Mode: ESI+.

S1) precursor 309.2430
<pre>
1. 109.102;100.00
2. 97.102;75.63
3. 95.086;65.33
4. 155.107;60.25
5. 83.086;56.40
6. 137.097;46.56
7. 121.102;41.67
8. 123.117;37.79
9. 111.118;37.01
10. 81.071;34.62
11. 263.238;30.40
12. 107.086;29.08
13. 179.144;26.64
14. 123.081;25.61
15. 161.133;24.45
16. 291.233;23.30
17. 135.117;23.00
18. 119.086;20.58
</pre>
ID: Ion formula C19H33O3+; adduct and structure open. tR 7.1 min.
Peaks:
291.233 = C19H31O2+ (H2O lost)
263.238 = C18H31O+ (CH2O2 lost)
179.144 = C12H19O+
161.133 = C12H17+
155.107 = C9H15O2+
137.097 = C9H13O+
135.117 = C10H15+
123.117 = C9H15+
123.081 = C8H11O+
121.102 = C9H13+
119.086 = C9H11+
111.118 = C8H15+
109.102 = C8H13+
107.086 = C8H11+
97.102 = C7H13+
95.086 = C7H11+
83.086 = C6H11+
81.071 = C6H9+

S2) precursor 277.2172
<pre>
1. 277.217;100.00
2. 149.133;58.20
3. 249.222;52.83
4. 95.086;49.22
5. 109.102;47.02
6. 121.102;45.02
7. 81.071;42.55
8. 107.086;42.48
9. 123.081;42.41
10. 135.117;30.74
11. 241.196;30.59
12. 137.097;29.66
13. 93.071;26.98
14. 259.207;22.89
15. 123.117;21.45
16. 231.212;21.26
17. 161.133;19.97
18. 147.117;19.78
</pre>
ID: Ion formula C18H29O2+; adduct and structure open. tR 7.1 min.
Peaks:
277.217 = C18H29O2+ (precursor)
259.207 = C18H27O+ (H2O lost)
249.222 = C17H29O+ (CO lost)
241.196 = C18H25+ (2 H2O lost)
231.212 = C17H27+ (CH2O2 lost)
161.133 = C12H17+
149.133 = C11H17+
147.117 = C11H15+
137.097 = C9H13O+
135.117 = C10H15+
123.117 = C9H15+
123.081 = C8H11O+
121.102 = C9H13+
109.102 = C8H13+
107.086 = C8H11+
95.086 = C7H11+
93.071 = C7H9+
81.071 = C6H9+

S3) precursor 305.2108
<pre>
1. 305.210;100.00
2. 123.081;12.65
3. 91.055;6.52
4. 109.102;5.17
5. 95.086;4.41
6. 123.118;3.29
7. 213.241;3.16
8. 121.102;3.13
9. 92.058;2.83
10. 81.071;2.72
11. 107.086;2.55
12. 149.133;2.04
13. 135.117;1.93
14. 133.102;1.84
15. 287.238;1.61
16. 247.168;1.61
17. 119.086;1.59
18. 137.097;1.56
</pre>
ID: C17H30NaO3+; most likely C17H30O3 as [M+Na]+. No structure assigned. This ion alone may not settle the call. tR 7.1 min.
Peaks:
305.210 = C17H30NaO3+ (precursor)
247.168 = C14H24NaO2+ (C3H6O lost)
149.133 = C11H17+
137.097 = C9H13O+
135.117 = C10H15+
133.102 = C10H13+
123.118 = C9H15+
123.081 = C8H11O+
121.102 = C9H13+
119.086 = C9H11+
109.102 = C8H13+
107.086 = C8H11+
95.086 = C7H11+
91.055 = C7H7+
81.071 = C6H9+

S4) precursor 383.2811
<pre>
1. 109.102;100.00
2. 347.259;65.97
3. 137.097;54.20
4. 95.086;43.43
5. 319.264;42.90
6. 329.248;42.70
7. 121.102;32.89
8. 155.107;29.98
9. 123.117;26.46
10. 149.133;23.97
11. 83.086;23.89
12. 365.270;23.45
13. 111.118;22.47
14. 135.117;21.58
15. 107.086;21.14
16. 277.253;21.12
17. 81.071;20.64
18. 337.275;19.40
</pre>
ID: Ion formula C22H39O5+; adduct and structure open. tR 7.1 min.
Peaks:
365.270 = C22H37O4+ (H2O lost)
347.259 = C22H35O3+ (2 H2O lost)
337.275 = C21H37O3+ (CH2O2 lost)
329.248 = C22H33O2+ (3 H2O lost)
319.264 = C21H35O2+ (CH2O2 + H2O lost)
277.253 = C19H33O+
155.107 = C9H15O2+
149.133 = C11H17+
137.097 = C9H13O+
135.117 = C10H15+
123.117 = C9H15+
121.102 = C9H13+
111.118 = C8H15+
109.102 = C8H13+
107.086 = C8H11+
95.086 = C7H11+
83.086 = C6H11+
81.071 = C6H9+

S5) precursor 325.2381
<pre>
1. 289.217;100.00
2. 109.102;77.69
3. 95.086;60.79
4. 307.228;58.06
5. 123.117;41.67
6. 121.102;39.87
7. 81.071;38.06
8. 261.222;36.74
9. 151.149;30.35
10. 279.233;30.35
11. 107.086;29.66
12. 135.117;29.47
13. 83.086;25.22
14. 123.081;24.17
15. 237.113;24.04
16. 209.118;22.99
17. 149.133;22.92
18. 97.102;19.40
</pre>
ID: Ion formula C19H33O4+; adduct and structure open. tR 7.1 min.
Peaks:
307.228 = C19H31O3+ (H2O lost)
289.217 = C19H29O2+ (2 H2O lost)
279.233 = C18H31O2+ (CH2O2 lost)
261.222 = C18H29O+ (CH2O2 + H2O lost)
209.118 = C12H17O3+
151.149 = C11H19+
149.133 = C11H17+
135.117 = C10H15+
123.117 = C9H15+
123.081 = C8H11O+
121.102 = C9H13+
109.102 = C8H13+
107.086 = C8H11+
97.102 = C7H13+
95.086 = C7H11+
83.086 = C6H11+
81.071 = C6H9+

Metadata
Listed for the study as a whole: Epicoccum, Bacillus
Instrument: Q Exactive
Preparation in this study: Crude extracts of 1 L cultures grown for 1 week; analysed on a Q Exactive mass spectrometer.
Time: 1 week
Material: crude extract of culture
Title: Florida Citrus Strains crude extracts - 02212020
